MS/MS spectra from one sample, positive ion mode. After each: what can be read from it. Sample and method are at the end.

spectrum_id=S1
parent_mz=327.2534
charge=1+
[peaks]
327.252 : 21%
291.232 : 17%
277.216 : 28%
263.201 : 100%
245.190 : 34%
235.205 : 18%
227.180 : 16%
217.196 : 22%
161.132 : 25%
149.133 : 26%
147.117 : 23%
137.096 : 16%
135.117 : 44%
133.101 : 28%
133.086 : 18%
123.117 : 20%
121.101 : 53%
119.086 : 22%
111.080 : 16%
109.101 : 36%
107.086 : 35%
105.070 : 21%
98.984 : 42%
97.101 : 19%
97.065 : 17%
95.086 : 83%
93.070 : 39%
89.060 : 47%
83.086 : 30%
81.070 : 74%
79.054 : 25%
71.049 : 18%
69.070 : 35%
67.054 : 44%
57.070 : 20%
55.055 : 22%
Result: Composition C19H35O4+; not identified further. (p = 0.99). tR 5.4 min.
Candidates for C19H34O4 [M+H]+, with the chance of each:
dimethyl heptadec-2-enedioate, COC(=O)C=CCCCCCCCCCCCCCC(=O)OC: 0.34
Avocadyne Acetate, C#CCCCCCCCCCCCC(O)CC(O)COC(C)=O: 0.10
none of these: 0.56
Peak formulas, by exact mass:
m/z 55.055 C4H7+
m/z 57.070 C4H9+
m/z 67.054 C5H7+
m/z 69.070 C5H9+
m/z 71.049 C4H7O+
m/z 79.054 C6H7+
m/z 81.070 C6H9+
m/z 83.086 C6H11+
m/z 93.070 C7H9+
m/z 95.086 C7H11+
m/z 97.065 C6H9O+
m/z 97.101 C7H13+
m/z 105.070 C8H9+
m/z 107.086 C8H11+
m/z 109.101 C8H13+
m/z 111.080 C7H11O+
m/z 119.086 C9H11+
m/z 123.117 C9H15+
m/z 133.101 C10H13+
m/z 135.117 C10H15+
m/z 137.096 C9H13O+
m/z 147.117 C11H15+
m/z 149.133 C11H17+
m/z 161.132 C12H17+
m/z 217.196 C16H25+
m/z 227.180 C17H23+
m/z 235.205 C16H27O+
m/z 245.190 C17H25O+
m/z 263.201 C17H27O2+
m/z 277.216 C18H29O2+
m/z 291.232 C19H31O2+
m/z 327.252 C19H35O4+ (precursor)

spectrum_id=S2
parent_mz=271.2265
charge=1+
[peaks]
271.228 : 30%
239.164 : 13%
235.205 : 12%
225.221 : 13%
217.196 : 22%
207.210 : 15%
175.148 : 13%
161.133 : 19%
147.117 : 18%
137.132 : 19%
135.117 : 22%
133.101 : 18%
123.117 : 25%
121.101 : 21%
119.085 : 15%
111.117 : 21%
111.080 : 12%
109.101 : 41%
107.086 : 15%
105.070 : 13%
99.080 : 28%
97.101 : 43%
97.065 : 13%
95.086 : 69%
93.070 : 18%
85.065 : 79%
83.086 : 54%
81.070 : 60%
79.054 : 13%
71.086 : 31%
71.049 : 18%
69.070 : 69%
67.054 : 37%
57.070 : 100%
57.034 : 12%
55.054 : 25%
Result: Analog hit: FA 18:2;O | [M+H]+ | delta -26.0157 | -C2H2. (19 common, 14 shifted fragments) Formula C16H30O3, [M+H]+. Suggests C2H2 fewer. The formula is firmer than the structure. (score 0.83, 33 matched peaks). tR 5.4 min.
Peak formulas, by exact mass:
m/z 55.054 C4H7+
m/z 57.034 C3H5O+
m/z 57.070 C4H9+
m/z 67.054 C5H7+
m/z 69.070 C5H9+
m/z 71.049 C4H7O+
m/z 71.086 C5H11+
m/z 79.054 C6H7+
m/z 81.070 C6H9+
m/z 83.086 C6H11+
m/z 85.065 C5H9O+
m/z 93.070 C7H9+
m/z 95.086 C7H11+
m/z 97.065 C6H9O+
m/z 97.101 C7H13+
m/z 99.080 C6H11O+
m/z 105.070 C8H9+
m/z 107.086 C8H11+
m/z 109.101 C8H13+
m/z 111.080 C7H11O+
m/z 111.117 C8H15+
m/z 119.085 C9H11+
m/z 123.117 C9H15+
m/z 133.101 C10H13+
m/z 135.117 C10H15+
m/z 137.132 C10H17+
m/z 147.117 C11H15+
m/z 217.196 C16H25+
m/z 235.205 C16H27O+
m/z 271.228 C16H31O3+ (precursor)

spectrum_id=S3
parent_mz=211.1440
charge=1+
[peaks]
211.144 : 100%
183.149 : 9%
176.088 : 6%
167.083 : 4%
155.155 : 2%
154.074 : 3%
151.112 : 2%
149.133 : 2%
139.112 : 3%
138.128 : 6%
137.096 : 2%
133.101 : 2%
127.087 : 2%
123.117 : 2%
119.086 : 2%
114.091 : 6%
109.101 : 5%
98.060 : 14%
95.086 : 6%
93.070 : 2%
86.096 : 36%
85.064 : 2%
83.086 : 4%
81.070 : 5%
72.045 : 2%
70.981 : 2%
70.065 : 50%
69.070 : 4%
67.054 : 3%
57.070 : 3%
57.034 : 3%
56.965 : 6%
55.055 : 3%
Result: Tentative: Cyclo(proline-leucine) (C11H18N2O2, [M+H]+), CC(C)CC1NC(=O)C2CCCN2C1=O, or a close isomer. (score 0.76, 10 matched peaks). tR 5.4 min.
Peak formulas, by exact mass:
m/z 70.065 C4H8N+
m/z 72.045 C3H6NO+
m/z 86.096 C5H12N+
m/z 98.060 C5H8NO+
m/z 114.091 C6H12NO+
m/z 127.087 C6H11N2O+
m/z 138.128 C9H16N+
m/z 155.155 C9H19N2+
m/z 183.149 C10H19N2O+
m/z 211.144 C11H19N2O2+ (precursor)

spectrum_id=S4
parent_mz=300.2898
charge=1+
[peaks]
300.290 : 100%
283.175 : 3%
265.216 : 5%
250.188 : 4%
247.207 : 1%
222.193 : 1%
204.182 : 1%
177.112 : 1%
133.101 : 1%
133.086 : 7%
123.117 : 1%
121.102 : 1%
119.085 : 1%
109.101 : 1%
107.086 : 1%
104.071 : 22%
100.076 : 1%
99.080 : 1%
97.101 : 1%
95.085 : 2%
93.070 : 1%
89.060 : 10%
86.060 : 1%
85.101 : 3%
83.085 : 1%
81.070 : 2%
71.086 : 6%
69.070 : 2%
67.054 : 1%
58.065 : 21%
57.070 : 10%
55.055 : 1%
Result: Composition C18H38NO2+; not identified further. (p = 1.00). tR 5.5 min.
Peak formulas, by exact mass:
m/z 55.055 C4H7+
m/z 57.070 C4H9+
m/z 58.065 C3H8N+
m/z 67.054 C5H7+
m/z 69.070 C5H9+
m/z 71.086 C5H11+
m/z 81.070 C6H9+
m/z 83.085 C6H11+
m/z 85.101 C6H13+
m/z 93.070 C7H9+
m/z 95.085 C7H11+
m/z 97.101 C7H13+
m/z 99.080 C6H11O+
m/z 104.071 C4H10NO2+
m/z 107.086 C8H11+
m/z 109.101 C8H13+
m/z 123.117 C9H15+
m/z 133.101 C10H13+
m/z 300.290 C18H38NO2+ (precursor)

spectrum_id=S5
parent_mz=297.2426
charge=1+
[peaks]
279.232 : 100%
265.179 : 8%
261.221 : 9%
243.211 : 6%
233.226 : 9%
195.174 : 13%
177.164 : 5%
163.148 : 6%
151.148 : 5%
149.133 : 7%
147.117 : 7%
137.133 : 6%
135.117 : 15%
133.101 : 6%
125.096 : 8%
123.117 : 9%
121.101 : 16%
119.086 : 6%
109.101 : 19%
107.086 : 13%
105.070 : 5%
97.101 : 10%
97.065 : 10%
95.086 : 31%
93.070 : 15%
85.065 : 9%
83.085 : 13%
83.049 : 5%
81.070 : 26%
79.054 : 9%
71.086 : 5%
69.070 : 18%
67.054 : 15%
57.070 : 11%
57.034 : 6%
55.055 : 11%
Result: Composition C18H33O3+; not identified further. (p = 1.00). tR 5.5 min.
Peak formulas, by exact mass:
m/z 55.055 C4H7+
m/z 57.034 C3H5O+
m/z 57.070 C4H9+
m/z 67.054 C5H7+
m/z 69.070 C5H9+
m/z 71.086 C5H11+
m/z 79.054 C6H7+
m/z 81.070 C6H9+
m/z 83.049 C5H7O+
m/z 83.085 C6H11+
m/z 85.065 C5H9O+
m/z 93.070 C7H9+
m/z 95.086 C7H11+
m/z 97.065 C6H9O+
m/z 97.101 C7H13+
m/z 105.070 C8H9+
m/z 107.086 C8H11+
m/z 109.101 C8H13+
m/z 119.086 C9H11+
m/z 123.117 C9H15+
m/z 125.096 C8H13O+
m/z 133.101 C10H13+
m/z 135.117 C10H15+
m/z 137.133 C10H17+
m/z 147.117 C11H15+
m/z 149.133 C11H17+
m/z 151.148 C11H19+
m/z 163.148 C12H19+
m/z 177.164 C13H21+
m/z 195.174 C13H23O+
m/z 233.226 C17H29+
m/z 243.211 C18H27+
m/z 261.221 C18H29O+
m/z 279.232 C18H31O2+

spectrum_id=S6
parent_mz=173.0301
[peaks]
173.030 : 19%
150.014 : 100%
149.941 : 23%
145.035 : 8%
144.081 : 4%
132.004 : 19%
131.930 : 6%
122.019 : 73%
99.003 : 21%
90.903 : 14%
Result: No confident match or formula. tR 5.5 min.

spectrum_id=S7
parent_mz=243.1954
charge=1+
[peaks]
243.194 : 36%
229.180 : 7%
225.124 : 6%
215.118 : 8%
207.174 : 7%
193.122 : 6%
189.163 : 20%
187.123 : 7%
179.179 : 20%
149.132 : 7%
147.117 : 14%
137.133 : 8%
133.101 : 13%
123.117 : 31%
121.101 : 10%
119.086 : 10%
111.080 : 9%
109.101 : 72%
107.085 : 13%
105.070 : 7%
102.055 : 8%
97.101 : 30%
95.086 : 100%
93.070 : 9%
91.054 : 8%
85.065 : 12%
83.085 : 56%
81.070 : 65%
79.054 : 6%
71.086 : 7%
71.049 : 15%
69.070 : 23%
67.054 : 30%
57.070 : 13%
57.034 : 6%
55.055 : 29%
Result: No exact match. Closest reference: FA 18:2;O ([M+H]+ 297.2424), shifted by -54.0470 (-C4H6). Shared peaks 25, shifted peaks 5. Likely C14H26O3, observed as [M+H]+. Treat the relationship as a lead only. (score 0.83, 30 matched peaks). tR 5.6 min.
Peak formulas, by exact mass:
m/z 55.055 C4H7+
m/z 57.034 C3H5O+
m/z 57.070 C4H9+
m/z 67.054 C5H7+
m/z 69.070 C5H9+
m/z 71.049 C4H7O+
m/z 71.086 C5H11+
m/z 79.054 C6H7+
m/z 81.070 C6H9+
m/z 83.085 C6H11+
m/z 85.065 C5H9O+
m/z 91.054 C7H7+
m/z 93.070 C7H9+
m/z 95.086 C7H11+
m/z 97.101 C7H13+
m/z 105.070 C8H9+
m/z 107.085 C8H11+
m/z 109.101 C8H13+
m/z 111.080 C7H11O+
m/z 119.086 C9H11+
m/z 123.117 C9H15+
m/z 133.101 C10H13+
m/z 137.133 C10H17+
m/z 147.117 C11H15+
m/z 149.132 C11H17+
m/z 189.163 C14H21+
m/z 207.174 C14H23O+
m/z 243.194 C14H27O3+ (precursor)

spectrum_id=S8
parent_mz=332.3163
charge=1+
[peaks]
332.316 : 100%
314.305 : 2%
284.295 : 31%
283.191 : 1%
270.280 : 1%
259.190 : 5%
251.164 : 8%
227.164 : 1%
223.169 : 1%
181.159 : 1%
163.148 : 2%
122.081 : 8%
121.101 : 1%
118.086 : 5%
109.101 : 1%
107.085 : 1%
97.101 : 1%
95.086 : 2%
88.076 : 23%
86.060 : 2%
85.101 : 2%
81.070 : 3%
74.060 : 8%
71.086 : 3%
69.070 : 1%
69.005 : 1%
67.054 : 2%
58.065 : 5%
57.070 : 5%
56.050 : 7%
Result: Composition C19H42NO3+; not identified further. Class: Organonitrogen compounds. (p = 0.97). tR 5.6 min.
Candidates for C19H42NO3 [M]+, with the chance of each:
CCCCCCCCCCCCCCC[N+](O)(CCO)CCO (in silico): 0.14
none of these: 0.86
Peak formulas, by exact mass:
m/z 56.050 C3H6N+
m/z 57.070 C4H9+
m/z 58.065 C3H8N+
m/z 67.054 C5H7+
m/z 69.070 C5H9+
m/z 71.086 C5H11+
m/z 74.060 C3H8NO+
m/z 81.070 C6H9+
m/z 85.101 C6H13+
m/z 86.060 C4H8NO+
m/z 88.076 C4H10NO+
m/z 95.086 C7H11+
m/z 107.085 C8H11+
m/z 118.086 C5H12NO2+
m/z 122.081 C4H12NO3+
m/z 163.148 C12H19+
m/z 284.295 C18H38NO+
m/z 314.305 C19H40NO2+
m/z 332.316 C19H42NO3+ (precursor)

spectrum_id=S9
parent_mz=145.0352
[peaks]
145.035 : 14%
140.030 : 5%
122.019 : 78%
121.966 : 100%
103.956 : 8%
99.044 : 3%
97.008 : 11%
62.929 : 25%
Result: Unassigned. tR 5.6 min.

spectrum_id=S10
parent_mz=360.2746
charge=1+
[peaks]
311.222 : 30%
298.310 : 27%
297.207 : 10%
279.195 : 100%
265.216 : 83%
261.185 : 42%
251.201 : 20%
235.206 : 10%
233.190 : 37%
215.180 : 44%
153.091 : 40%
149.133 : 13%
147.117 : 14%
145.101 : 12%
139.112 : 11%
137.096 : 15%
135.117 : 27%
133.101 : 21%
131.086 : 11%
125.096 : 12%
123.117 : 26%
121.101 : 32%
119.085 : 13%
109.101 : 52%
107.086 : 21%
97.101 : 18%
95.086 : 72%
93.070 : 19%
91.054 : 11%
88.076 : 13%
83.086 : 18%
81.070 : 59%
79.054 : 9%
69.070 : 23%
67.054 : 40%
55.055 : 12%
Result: Ion C19H38NO5+, likely [M+NH4]+ of C19H34O5; structure open. (p = 0.96). tR 5.7 min.
Peak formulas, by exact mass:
m/z 55.055 C4H7+
m/z 67.054 C5H7+
m/z 69.070 C5H9+
m/z 79.054 C6H7+
m/z 81.070 C6H9+
m/z 83.086 C6H11+
m/z 91.054 C7H7+
m/z 93.070 C7H9+
m/z 95.086 C7H11+
m/z 97.101 C7H13+
m/z 107.086 C8H11+
m/z 109.101 C8H13+
m/z 119.085 C9H11+
m/z 123.117 C9H15+
m/z 125.096 C8H13O+
m/z 131.086 C10H11+
m/z 133.101 C10H13+
m/z 135.117 C10H15+
m/z 137.096 C9H13O+
m/z 139.112 C9H15O+
m/z 145.101 C11H13+
m/z 147.117 C11H15+
m/z 149.133 C11H17+
m/z 153.091 C9H13O2+
m/z 215.180 C16H23+
m/z 233.190 C16H25O+
m/z 235.206 C16H27O+
m/z 251.201 C16H27O2+
m/z 261.185 C17H25O2+
m/z 265.216 C17H29O2+
m/z 279.195 C17H27O3+
m/z 297.207 C17H29O4+
m/z 311.222 C18H31O4+

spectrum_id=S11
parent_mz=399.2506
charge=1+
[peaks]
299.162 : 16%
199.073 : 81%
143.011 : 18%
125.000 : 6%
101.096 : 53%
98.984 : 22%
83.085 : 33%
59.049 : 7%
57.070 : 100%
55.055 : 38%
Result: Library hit: Tri(butoxyethyl)phosphate; C18H39O7P; [M+H]+; CCCCOCCOP(=O)(OCCOCCCC)OCCOCCCC. tR 5.7 min.
Peak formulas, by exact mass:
m/z 55.055 C4H7+
m/z 57.070 C4H9+
m/z 59.049 C3H7O+
m/z 83.085 C6H11+
m/z 98.984 H4O4P+
m/z 101.096 C6H13O+
m/z 125.000 C2H6O4P+
m/z 143.011 C2H8O5P+
m/z 199.073 C6H16O5P+
m/z 299.162 C12H28O6P+

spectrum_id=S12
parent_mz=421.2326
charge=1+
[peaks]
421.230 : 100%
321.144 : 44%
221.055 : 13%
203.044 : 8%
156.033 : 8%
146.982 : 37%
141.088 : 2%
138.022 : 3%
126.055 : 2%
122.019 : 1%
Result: Ion C18H39NaO7P+, likely [M+Na]+ of C18H39O7P; structure open. Class: Organic phosphoric acids and derivatives. (p = 0.98). tR 5.7 min.
Candidates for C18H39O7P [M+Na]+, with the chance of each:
Tri(butoxyethyl)phosphate, CCCCOCCOP(=O)(OCCOCCCC)OCCOCCCC: 0.17
none of these: 0.83
Peak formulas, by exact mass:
m/z 141.088 C6H14NaO2+
m/z 146.982 C2H5NaO4P+
m/z 203.044 C6H13NaO4P+
m/z 221.055 C6H15NaO5P+
m/z 321.144 C12H27NaO6P+
m/z 421.230 C18H39NaO7P+ (precursor)

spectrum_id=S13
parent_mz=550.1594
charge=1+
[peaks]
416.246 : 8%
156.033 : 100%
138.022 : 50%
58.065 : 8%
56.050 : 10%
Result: Formula only (level 4): ion C22H32NO13S+; adduct uncertain. tR 5.7 min.
Peak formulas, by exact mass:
m/z 156.033 C3H10NO4S+

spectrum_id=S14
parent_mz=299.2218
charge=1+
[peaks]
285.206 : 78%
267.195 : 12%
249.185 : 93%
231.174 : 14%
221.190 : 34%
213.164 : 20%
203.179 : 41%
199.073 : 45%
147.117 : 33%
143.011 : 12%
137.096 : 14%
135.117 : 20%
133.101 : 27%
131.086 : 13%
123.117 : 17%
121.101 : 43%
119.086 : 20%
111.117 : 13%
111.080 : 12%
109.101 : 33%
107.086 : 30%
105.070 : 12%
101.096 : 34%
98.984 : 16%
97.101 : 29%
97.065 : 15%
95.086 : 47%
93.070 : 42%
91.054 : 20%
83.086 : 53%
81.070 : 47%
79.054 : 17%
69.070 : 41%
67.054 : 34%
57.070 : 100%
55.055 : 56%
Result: Ion C17H31O4+, likely [M+H]+ of C17H30O4; structure open. (p = 0.87). tR 5.8 min.
Peak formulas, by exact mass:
m/z 55.055 C4H7+
m/z 57.070 C4H9+
m/z 67.054 C5H7+
m/z 69.070 C5H9+
m/z 79.054 C6H7+
m/z 81.070 C6H9+
m/z 83.086 C6H11+
m/z 91.054 C7H7+
m/z 93.070 C7H9+
m/z 95.086 C7H11+
m/z 97.065 C6H9O+
m/z 97.101 C7H13+
m/z 101.096 C6H13O+
m/z 105.070 C8H9+
m/z 107.086 C8H11+
m/z 109.101 C8H13+
m/z 111.080 C7H11O+
m/z 111.117 C8H15+
m/z 119.086 C9H11+
m/z 123.117 C9H15+
m/z 131.086 C10H11+
m/z 133.101 C10H13+
m/z 135.117 C10H15+
m/z 137.096 C9H13O+
m/z 147.117 C11H15+
m/z 203.179 C15H23+
m/z 213.164 C16H21+
m/z 221.190 C15H25O+
m/z 231.174 C16H23O+
m/z 249.185 C16H25O2+
m/z 267.195 C16H27O3+
m/z 285.206 C16H29O4+

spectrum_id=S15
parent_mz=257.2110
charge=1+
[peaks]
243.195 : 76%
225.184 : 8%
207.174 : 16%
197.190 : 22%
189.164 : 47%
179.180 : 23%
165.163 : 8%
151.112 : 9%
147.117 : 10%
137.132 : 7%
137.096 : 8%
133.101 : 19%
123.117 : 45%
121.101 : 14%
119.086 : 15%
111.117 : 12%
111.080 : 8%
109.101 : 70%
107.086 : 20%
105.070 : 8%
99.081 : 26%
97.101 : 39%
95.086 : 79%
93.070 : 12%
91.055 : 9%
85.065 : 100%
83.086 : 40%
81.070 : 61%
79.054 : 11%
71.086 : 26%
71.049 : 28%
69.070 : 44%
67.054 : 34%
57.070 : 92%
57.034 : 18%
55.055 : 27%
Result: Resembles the [M+H]+ spectrum of FA 16:1 (m/z 255.2319); the precursor differs by +O -CH2. (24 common, 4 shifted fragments) So [M+H]+ of C15H28O3. The formula is firmer than the structure. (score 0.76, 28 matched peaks). tR 5.8 min.
Peak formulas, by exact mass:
m/z 55.055 C4H7+
m/z 57.034 C3H5O+
m/z 57.070 C4H9+
m/z 67.054 C5H7+
m/z 69.070 C5H9+
m/z 71.049 C4H7O+
m/z 71.086 C5H11+
m/z 79.054 C6H7+
m/z 81.070 C6H9+
m/z 83.086 C6H11+
m/z 85.065 C5H9O+
m/z 91.055 C7H7+
m/z 93.070 C7H9+
m/z 95.086 C7H11+
m/z 97.101 C7H13+
m/z 99.081 C6H11O+
m/z 107.086 C8H11+
m/z 109.101 C8H13+
m/z 111.080 C7H11O+
m/z 111.117 C8H15+
m/z 123.117 C9H15+
m/z 137.096 C9H13O+
m/z 137.132 C10H17+

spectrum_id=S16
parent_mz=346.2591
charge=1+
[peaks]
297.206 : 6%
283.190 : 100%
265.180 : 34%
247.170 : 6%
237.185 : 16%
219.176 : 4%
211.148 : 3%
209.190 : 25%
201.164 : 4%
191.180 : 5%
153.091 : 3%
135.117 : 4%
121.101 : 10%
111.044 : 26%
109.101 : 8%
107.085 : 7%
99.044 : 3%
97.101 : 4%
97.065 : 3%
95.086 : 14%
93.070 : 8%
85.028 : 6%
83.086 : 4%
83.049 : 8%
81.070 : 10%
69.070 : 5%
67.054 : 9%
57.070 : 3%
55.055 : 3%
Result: Ion C18H36NO5+, likely [M+NH4]+ of C18H32O5; structure open. (p = 0.98). tR 5.8 min.
Peak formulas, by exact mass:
m/z 67.054 C5H7+
m/z 69.070 C5H9+
m/z 81.070 C6H9+
m/z 83.049 C5H7O+
m/z 83.086 C6H11+
m/z 85.028 C4H5O2+
m/z 93.070 C7H9+
m/z 95.086 C7H11+
m/z 107.085 C8H11+
m/z 109.101 C8H13+
m/z 111.044 C6H7O2+
m/z 135.117 C10H15+
m/z 209.190 C14H25O+
m/z 219.176 C15H23O+
m/z 237.185 C15H25O2+
m/z 247.170 C16H23O2+
m/z 265.180 C16H25O3+
m/z 283.190 C16H27O4+
m/z 297.206 C17H29O4+

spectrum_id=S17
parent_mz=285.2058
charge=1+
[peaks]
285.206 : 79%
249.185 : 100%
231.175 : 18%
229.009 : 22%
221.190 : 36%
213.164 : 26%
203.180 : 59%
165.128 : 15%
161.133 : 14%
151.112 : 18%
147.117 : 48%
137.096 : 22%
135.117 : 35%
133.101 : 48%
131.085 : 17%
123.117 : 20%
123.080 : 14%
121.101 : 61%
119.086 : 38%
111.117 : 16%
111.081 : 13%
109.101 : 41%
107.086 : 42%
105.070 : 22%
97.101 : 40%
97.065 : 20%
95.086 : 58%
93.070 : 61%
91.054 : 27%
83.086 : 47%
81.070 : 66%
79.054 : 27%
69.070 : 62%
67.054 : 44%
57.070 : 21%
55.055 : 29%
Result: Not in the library, but it fragments like Nephromopsic acid (CCCCCCCCCCCCCC1OC(=O)C(C)C1C(=O)O) offset by -42.0470 = -C3H6. (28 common, 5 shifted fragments) So [M+H]+ of C16H28O4. Reads as C3H6 fewer (shorter chain). The scaffold is a hypothesis. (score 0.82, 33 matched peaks) Possibly an in-source product of S14. tR 5.8 min.
Peak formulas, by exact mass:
m/z 55.055 C4H7+
m/z 57.070 C4H9+
m/z 67.054 C5H7+
m/z 69.070 C5H9+
m/z 79.054 C6H7+
m/z 81.070 C6H9+
m/z 83.086 C6H11+
m/z 91.054 C7H7+
m/z 93.070 C7H9+
m/z 95.086 C7H11+
m/z 97.065 C6H9O+
m/z 97.101 C7H13+
m/z 105.070 C8H9+
m/z 107.086 C8H11+
m/z 109.101 C8H13+
m/z 111.117 C8H15+
m/z 119.086 C9H11+
m/z 123.080 C8H11O+
m/z 123.117 C9H15+
m/z 133.101 C10H13+
m/z 135.117 C10H15+
m/z 137.096 C9H13O+
m/z 147.117 C11H15+
m/z 203.180 C15H23+
m/z 221.190 C15H25O+
m/z 231.175 C16H23O+
m/z 249.185 C16H25O2+
m/z 285.206 C16H29O4+ (precursor)

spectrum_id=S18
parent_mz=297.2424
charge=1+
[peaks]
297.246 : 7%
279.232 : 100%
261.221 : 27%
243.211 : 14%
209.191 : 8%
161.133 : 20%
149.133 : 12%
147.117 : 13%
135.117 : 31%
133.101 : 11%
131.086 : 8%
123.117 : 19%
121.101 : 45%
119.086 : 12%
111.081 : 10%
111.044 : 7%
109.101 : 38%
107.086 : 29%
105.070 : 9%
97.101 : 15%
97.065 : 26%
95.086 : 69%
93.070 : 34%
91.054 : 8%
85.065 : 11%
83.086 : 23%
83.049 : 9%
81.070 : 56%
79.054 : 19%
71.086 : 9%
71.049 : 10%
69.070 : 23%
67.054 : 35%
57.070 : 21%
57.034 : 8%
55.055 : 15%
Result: Composition C18H33O3+; not identified further. (p = 1.00). tR 6.0 min.
Peak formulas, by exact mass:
m/z 55.055 C4H7+
m/z 57.034 C3H5O+
m/z 57.070 C4H9+
m/z 67.054 C5H7+
m/z 69.070 C5H9+
m/z 71.049 C4H7O+
m/z 71.086 C5H11+
m/z 79.054 C6H7+
m/z 81.070 C6H9+
m/z 83.049 C5H7O+
m/z 83.086 C6H11+
m/z 85.065 C5H9O+
m/z 91.054 C7H7+
m/z 93.070 C7H9+
m/z 95.086 C7H11+
m/z 97.065 C6H9O+
m/z 97.101 C7H13+
m/z 105.070 C8H9+
m/z 107.086 C8H11+
m/z 109.101 C8H13+
m/z 111.044 C6H7O2+
m/z 111.081 C7H11O+
m/z 119.086 C9H11+
m/z 123.117 C9H15+
m/z 131.086 C10H11+
m/z 133.101 C10H13+
m/z 135.117 C10H15+
m/z 147.117 C11H15+
m/z 149.133 C11H17+
m/z 161.133 C12H17+
m/z 209.191 C14H25O+
m/z 243.211 C18H27+
m/z 261.221 C18H29O+
m/z 279.232 C18H31O2+
m/z 297.246 C18H33O3+ (precursor)

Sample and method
Source given for the study: community of bacterial strains
Acquired on: Q Exactive Plus
Sample: material: bacterial culture ethyl acetate extract; extract: ethyl acetate; method: Q Exactive Plus, C18, positive mode; setting: sponge outer cup; medium: marine broth
Project: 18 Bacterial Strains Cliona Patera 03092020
Tags: bacteria, marine, cliona patera
